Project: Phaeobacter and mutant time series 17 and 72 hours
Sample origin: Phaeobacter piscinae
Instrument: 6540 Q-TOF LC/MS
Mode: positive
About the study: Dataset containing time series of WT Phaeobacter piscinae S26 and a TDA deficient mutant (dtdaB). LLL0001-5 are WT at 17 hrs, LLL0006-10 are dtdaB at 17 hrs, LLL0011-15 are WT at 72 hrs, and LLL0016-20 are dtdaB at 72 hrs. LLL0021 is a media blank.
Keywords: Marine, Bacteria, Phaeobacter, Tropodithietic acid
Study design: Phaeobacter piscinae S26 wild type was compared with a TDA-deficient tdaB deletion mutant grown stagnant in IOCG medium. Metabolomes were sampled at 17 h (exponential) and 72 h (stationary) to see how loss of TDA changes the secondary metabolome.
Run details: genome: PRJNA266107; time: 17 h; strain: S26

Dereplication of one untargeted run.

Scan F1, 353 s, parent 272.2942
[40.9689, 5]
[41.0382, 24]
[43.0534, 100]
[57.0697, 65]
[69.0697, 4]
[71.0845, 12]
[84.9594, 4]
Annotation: Ion formula C17H38NO+; adduct and structure open. Confidence 0.98.
Peak assignments: m/z 71.0845 C5H11+; m/z 57.0697 C4H9+; m/z 43.0534 C3H7+; m/z 41.0382 C3H5+

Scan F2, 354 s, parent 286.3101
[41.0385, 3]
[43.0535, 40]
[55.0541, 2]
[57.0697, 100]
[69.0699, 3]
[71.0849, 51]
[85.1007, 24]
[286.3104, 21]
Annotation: Ion formula C18H40NO+; adduct and structure open. Confidence 1.00.
Peak assignments: m/z 286.3104 C18H40NO+ (precursor); m/z 85.1007 C6H13+; m/z 71.0849 C5H11+; m/z 57.0697 C4H9+; m/z 43.0535 C3H7+

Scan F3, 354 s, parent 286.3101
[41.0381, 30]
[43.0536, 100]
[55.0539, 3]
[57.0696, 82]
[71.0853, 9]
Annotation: Ion formula C18H40NO+; adduct and structure open. Confidence 0.93.
Peak assignments: m/z 71.0853 C5H11+; m/z 57.0696 C4H9+; m/z 43.0536 C3H7+; m/z 41.0381 C3H5+

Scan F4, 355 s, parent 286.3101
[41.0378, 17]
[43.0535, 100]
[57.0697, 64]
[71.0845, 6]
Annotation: Ion formula C18H40NO+; adduct and structure open. Confidence 0.93.
Peak assignments: m/z 71.0845 C5H11+; m/z 57.0697 C4H9+; m/z 43.0535 C3H7+; m/z 41.0378 C3H5+

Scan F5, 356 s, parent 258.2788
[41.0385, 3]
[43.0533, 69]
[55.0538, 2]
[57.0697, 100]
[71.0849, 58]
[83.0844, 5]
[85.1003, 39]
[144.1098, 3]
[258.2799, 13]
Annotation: Ion formula C16H36NO+; adduct and structure open. Confidence 0.99.
Peak assignments: m/z 258.2799 C16H36NO+ (precursor); m/z 85.1003 C6H13+; m/z 83.0844 C6H11+; m/z 71.0849 C5H11+; m/z 57.0697 C4H9+; m/z 43.0533 C3H7+

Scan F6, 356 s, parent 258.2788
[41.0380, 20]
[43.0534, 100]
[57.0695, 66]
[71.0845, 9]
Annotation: Ion formula C16H36NO+; adduct and structure open. Confidence 0.96.
Peak assignments: m/z 71.0845 C5H11+; m/z 57.0695 C4H9+; m/z 43.0534 C3H7+; m/z 41.0380 C3H5+

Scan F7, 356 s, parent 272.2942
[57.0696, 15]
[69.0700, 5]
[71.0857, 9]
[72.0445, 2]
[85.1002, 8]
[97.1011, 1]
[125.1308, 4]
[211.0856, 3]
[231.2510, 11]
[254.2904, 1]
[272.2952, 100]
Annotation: Ion formula C17H38NO+; adduct and structure open. Confidence 0.99.
Peak assignments: m/z 272.2952 C17H38NO+ (precursor); m/z 97.1011 C7H13+; m/z 85.1002 C6H13+; m/z 71.0857 C5H11+; m/z 69.0700 C5H9+; m/z 57.0696 C4H9+

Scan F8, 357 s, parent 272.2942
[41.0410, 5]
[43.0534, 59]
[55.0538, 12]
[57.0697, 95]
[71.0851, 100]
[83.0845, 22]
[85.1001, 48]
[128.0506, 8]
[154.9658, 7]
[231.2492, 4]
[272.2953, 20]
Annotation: Ion formula C17H38NO+; adduct and structure open. Confidence 1.00.
Peak assignments: m/z 272.2953 C17H38NO+ (precursor); m/z 85.1001 C6H13+; m/z 83.0845 C6H11+; m/z 71.0851 C5H11+; m/z 57.0697 C4H9+; m/z 55.0538 C4H7+; m/z 43.0534 C3H7+

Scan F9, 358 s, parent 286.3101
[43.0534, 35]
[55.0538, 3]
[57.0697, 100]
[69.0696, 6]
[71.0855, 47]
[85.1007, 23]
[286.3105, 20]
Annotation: Ion formula C18H40NO+; adduct and structure open. Confidence 1.00.
Peak assignments: m/z 286.3105 C18H40NO+ (precursor); m/z 85.1007 C6H13+; m/z 71.0855 C5H11+; m/z 69.0696 C5H9+; m/z 57.0697 C4H9+; m/z 43.0534 C3H7+

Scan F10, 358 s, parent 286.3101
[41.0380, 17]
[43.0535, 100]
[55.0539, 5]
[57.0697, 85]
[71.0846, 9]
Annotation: Ion formula C18H40NO+; adduct and structure open. Confidence 0.93.
Peak assignments: m/z 71.0846 C5H11+; m/z 57.0697 C4H9+; m/z 55.0539 C4H7+; m/z 43.0535 C3H7+; m/z 41.0380 C3H5+

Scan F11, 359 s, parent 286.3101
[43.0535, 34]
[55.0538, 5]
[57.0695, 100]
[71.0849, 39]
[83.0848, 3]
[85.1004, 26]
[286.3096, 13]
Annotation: Ion formula C18H40NO+; adduct and structure open. Confidence 1.00.
Peak assignments: m/z 286.3096 C18H40NO+ (precursor); m/z 85.1004 C6H13+; m/z 71.0849 C5H11+; m/z 57.0695 C4H9+; m/z 55.0538 C4H7+; m/z 43.0535 C3H7+

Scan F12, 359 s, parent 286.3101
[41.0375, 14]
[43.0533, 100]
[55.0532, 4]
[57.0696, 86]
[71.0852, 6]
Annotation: Ion formula C18H40NO+; adduct and structure open. Confidence 0.93.
Peak assignments: m/z 71.0852 C5H11+; m/z 57.0696 C4H9+; m/z 55.0532 C4H7+; m/z 43.0533 C3H7+; m/z 41.0375 C3H5+

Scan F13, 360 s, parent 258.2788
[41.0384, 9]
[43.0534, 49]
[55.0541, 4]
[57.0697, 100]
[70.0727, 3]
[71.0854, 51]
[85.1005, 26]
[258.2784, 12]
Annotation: Ion formula C16H36NO+; adduct and structure open. Confidence 0.99.
Peak assignments: m/z 258.2784 C16H36NO+ (precursor); m/z 85.1005 C6H13+; m/z 71.0854 C5H11+; m/z 57.0697 C4H9+; m/z 55.0541 C4H7+; m/z 43.0534 C3H7+; m/z 41.0384 C3H5+

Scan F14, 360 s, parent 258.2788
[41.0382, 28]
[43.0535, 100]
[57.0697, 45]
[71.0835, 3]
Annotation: Ion formula C16H36NO+; adduct and structure open. Confidence 0.96.
Peak assignments: m/z 57.0697 C4H9+; m/z 43.0535 C3H7+; m/z 41.0382 C3H5+

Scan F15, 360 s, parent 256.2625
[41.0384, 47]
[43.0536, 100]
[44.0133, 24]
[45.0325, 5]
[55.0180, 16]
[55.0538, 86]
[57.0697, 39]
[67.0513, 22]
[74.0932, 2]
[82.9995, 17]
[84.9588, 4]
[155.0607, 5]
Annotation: C16H34NO+; most likely C16H33NO as [M+H]+. No structure assigned. Confidence 0.95.
Peak assignments: m/z 57.0697 C4H9+; m/z 55.0538 C4H7+; m/z 55.0180 C3H3O+; m/z 45.0325 C2H5O+; m/z 44.0133 CH2NO+; m/z 43.0536 C3H7+; m/z 41.0384 C3H5+

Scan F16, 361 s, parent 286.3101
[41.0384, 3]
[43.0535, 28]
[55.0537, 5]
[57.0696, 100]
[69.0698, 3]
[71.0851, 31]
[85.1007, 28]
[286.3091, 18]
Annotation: Ion formula C18H40NO+; adduct and structure open. Confidence 1.00.
Peak assignments: m/z 286.3091 C18H40NO+ (precursor); m/z 85.1007 C6H13+; m/z 71.0851 C5H11+; m/z 57.0696 C4H9+; m/z 55.0537 C4H7+; m/z 43.0535 C3H7+

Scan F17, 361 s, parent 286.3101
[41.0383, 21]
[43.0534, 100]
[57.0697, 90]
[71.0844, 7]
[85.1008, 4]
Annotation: Ion formula C18H40NO+; adduct and structure open. Confidence 0.93.
Peak assignments: m/z 85.1008 C6H13+; m/z 71.0844 C5H11+; m/z 57.0697 C4H9+; m/z 43.0534 C3H7+; m/z 41.0383 C3H5+

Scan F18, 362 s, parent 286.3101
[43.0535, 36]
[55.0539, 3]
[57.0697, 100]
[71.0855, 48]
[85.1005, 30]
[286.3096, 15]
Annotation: Ion formula C18H40NO+; adduct and structure open. Confidence 1.00.
Peak assignments: m/z 286.3096 C18H40NO+ (precursor); m/z 85.1005 C6H13+; m/z 71.0855 C5H11+; m/z 57.0697 C4H9+; m/z 43.0535 C3H7+

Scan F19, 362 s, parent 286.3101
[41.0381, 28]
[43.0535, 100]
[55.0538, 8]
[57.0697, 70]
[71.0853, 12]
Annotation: Ion formula C18H40NO+; adduct and structure open. Confidence 0.93.
Peak assignments: m/z 71.0853 C5H11+; m/z 57.0697 C4H9+; m/z 55.0538 C4H7+; m/z 43.0535 C3H7+; m/z 41.0381 C3H5+

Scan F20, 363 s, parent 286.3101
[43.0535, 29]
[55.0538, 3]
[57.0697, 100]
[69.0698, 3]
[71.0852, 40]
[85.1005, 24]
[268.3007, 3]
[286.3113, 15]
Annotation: Ion formula C18H40NO+; adduct and structure open. Confidence 1.00.
Peak assignments: m/z 286.3113 C18H40NO+ (precursor); m/z 85.1005 C6H13+; m/z 71.0852 C5H11+; m/z 57.0697 C4H9+; m/z 43.0535 C3H7+

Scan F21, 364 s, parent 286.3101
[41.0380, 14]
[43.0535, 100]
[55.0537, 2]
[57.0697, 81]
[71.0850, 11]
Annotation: Ion formula C18H40NO+; adduct and structure open. Confidence 0.93.
Peak assignments: m/z 71.0850 C5H11+; m/z 57.0697 C4H9+; m/z 43.0535 C3H7+; m/z 41.0380 C3H5+

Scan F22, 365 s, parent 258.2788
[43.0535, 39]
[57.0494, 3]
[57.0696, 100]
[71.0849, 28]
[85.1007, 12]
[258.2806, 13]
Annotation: Ion formula C16H36NO+; adduct and structure open. Confidence 0.99.
Peak assignments: m/z 258.2806 C16H36NO+ (precursor); m/z 85.1007 C6H13+; m/z 71.0849 C5H11+; m/z 57.0696 C4H9+; m/z 43.0535 C3H7+

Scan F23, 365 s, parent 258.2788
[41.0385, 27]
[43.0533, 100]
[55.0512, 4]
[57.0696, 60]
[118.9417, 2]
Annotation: Ion formula C16H36NO+; adduct and structure open. Confidence 0.96.
Peak assignments: m/z 57.0696 C4H9+; m/z 43.0533 C3H7+; m/z 41.0385 C3H5+

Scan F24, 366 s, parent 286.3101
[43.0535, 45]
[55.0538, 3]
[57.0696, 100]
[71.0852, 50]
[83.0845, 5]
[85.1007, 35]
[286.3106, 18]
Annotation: Ion formula C18H40NO+; adduct and structure open. Confidence 1.00.
Peak assignments: m/z 286.3106 C18H40NO+ (precursor); m/z 85.1007 C6H13+; m/z 83.0845 C6H11+; m/z 71.0852 C5H11+; m/z 57.0696 C4H9+; m/z 43.0535 C3H7+

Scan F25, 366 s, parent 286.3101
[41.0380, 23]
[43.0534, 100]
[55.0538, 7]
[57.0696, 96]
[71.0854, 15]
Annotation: Ion formula C18H40NO+; adduct and structure open. Confidence 0.93.
Peak assignments: m/z 71.0854 C5H11+; m/z 57.0696 C4H9+; m/z 55.0538 C4H7+; m/z 43.0534 C3H7+; m/z 41.0380 C3H5+

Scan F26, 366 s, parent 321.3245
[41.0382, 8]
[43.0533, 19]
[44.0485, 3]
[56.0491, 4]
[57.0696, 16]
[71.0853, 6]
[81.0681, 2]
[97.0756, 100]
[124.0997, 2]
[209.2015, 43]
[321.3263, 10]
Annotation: C21H41N2+; most likely C21H41N2 as [M]+. No structure assigned. Class: Azoles. Confidence 0.92.
Ranked candidates for C21H41N2 [M]+: 2-ethyl-1,3-dioctylimidazol-1-ium, CCCCCCCCn1cc[n+](CCCCCCCC)c1CC (17%); none of these (83%)
Peak assignments: m/z 321.3263 C21H41N2+ (precursor); m/z 209.2015 C13H25N2+; m/z 97.0756 C5H9N2+; m/z 71.0853 C5H11+; m/z 57.0696 C4H9+; m/z 56.0491 C3H6N+; m/z 43.0533 C3H7+; m/z 41.0382 C3H5+

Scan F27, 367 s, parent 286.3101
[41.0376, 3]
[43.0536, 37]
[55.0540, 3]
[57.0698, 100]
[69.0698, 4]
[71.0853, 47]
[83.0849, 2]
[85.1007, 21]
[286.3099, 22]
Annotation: Ion formula C18H40NO+; adduct and structure open. Confidence 1.00.
Peak assignments: m/z 286.3099 C18H40NO+ (precursor); m/z 85.1007 C6H13+; m/z 71.0853 C5H11+; m/z 57.0698 C4H9+; m/z 43.0536 C3H7+

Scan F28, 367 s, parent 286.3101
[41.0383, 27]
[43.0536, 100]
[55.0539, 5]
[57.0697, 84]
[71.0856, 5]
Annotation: Ion formula C18H40NO+; adduct and structure open. Confidence 0.93.
Peak assignments: m/z 71.0856 C5H11+; m/z 57.0697 C4H9+; m/z 55.0539 C4H7+; m/z 43.0536 C3H7+; m/z 41.0383 C3H5+

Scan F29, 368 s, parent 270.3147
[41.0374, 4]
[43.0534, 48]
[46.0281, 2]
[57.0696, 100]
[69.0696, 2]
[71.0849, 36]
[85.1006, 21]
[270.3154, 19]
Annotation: Ion formula C18H40N+; adduct and structure open. Class: Organonitrogen compounds. Confidence 1.00.
Peak assignments: m/z 270.3154 C18H40N+ (precursor); m/z 85.1006 C6H13+; m/z 71.0849 C5H11+; m/z 57.0696 C4H9+; m/z 43.0534 C3H7+
